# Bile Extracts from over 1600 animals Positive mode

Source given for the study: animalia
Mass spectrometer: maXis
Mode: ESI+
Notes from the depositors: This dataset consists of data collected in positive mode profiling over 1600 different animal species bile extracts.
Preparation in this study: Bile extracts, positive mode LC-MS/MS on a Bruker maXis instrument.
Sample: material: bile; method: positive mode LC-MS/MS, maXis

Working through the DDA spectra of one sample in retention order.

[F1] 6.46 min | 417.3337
107.0862 31 C8H11+
121.1022 29 C9H13+
133.1041 33
135.1184 44
147.1170 56 C11H15+
149.1370 33
161.1334 77 C12H17+
163.1481 30 C12H19+
175.1484 34 C13H19+
177.1319 38
189.1625 39 C14H21+
195.1396 27
201.1645 27 C15H21+
215.1815 43
221.1536 32 C14H21O2+ (loss of C13H24O)
247.1709 31 C16H23O2+ (loss of C11H22O)
357.2771 100 C24H37O2+ (loss of C3H8O)
399.3225 26
Annotation: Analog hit: a known compound | CC(CCC(=O)O)C1CCC2C3CCC4CC(O)CC(O)C4(C)C3CCC12C | [M+H-H2O]+ | delta +42.0470 | +C3H6. That gives C27H45O3+. The link is tentative.

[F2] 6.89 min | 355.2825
95.0854 55 C7H11+
109.1019 26 C8H13+
119.0878 38
121.1021 32 C9H13+
123.1176 28 C9H15+
133.1025 38
135.1167 24 C10H15+
147.1156 41
149.1315 24 C11H17+
161.1333 23 C12H17+ (loss of C9H22O4)
163.1462 25
175.1489 25 C13H19+ (loss of C8H20O4)
184.0717 21
189.1652 19 C14H21+ (loss of C7H18O4)
245.2275 47 C18H29+ (loss of C3H10O4)
263.2375 97 C18H31O+ (loss of C3H8O3)
337.2698 21
355.2804 100 C21H39O4+ precursor
Annotation: Tentative: MG 18:2 (C21H38O4, [M+H]+). (monoacylglycerol)

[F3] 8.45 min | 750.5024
146.9817 18 C2H5NaO4P+
184.0730 100
185.0771 7
395.2551 2
468.2710 4
470.2893 29
471.2919 8
545.4515 5
549.4870 2
566.4846 2
567.3592 3
567.4384 16
568.4459 6
570.5199 2
571.4571 2
691.4270 6 C37H65NaO8P+ (loss of C3H9N)
692.4357 3
695.4709 2
Annotation: Composition C40H74NNaO8P+; not identified further. Class: Glycerophospholipids.

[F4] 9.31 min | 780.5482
125.0000 2
146.9812 30
164.9919 3
184.0724 100 C5H15NO4P+
185.0768 6
465.2357 2
573.4841 8 C37H65O4+
574.4901 4
575.4946 2
595.4662 19 C32H68O7P+ (loss of C12H11NO)
596.4692 9
597.4778 4
719.4584 10
720.4622 6
721.4636 2
777.5439 3
778.5341 12
780.5472 6 C44H79NO8P+ precursor
Annotation: Composition C44H79NO8P+; not identified further. Class: Glycerophospholipids.

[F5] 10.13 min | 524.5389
102.0963 4
124.0735 3
184.0764 4
256.2623 24 C16H34NO+
257.2700 6
268.2989 100 C18H38N+
269.2673 4
269.3040 17
286.3140 9
464.3819 3
506.5316 12 C34H68NO+ (loss of H2O)
507.5096 4
508.5356 2
522.4197 3
522.4608 3
522.5604 6
522.5987 7
Annotation: C34H70NO2+; most likely C34H69NO2 as [M+H]+. No structure assigned.
Structure candidates for C34H69NO2 [M+H]+, most likely first: N-[(2S,3R)-3-hydroxyoctadecan-2-yl]hexadecanamide, CCCCCCCCCCCCCCCC(=O)NC(C)C(O)CCCCCCCCCCCCCCC, p=30%; not listed, p=70%
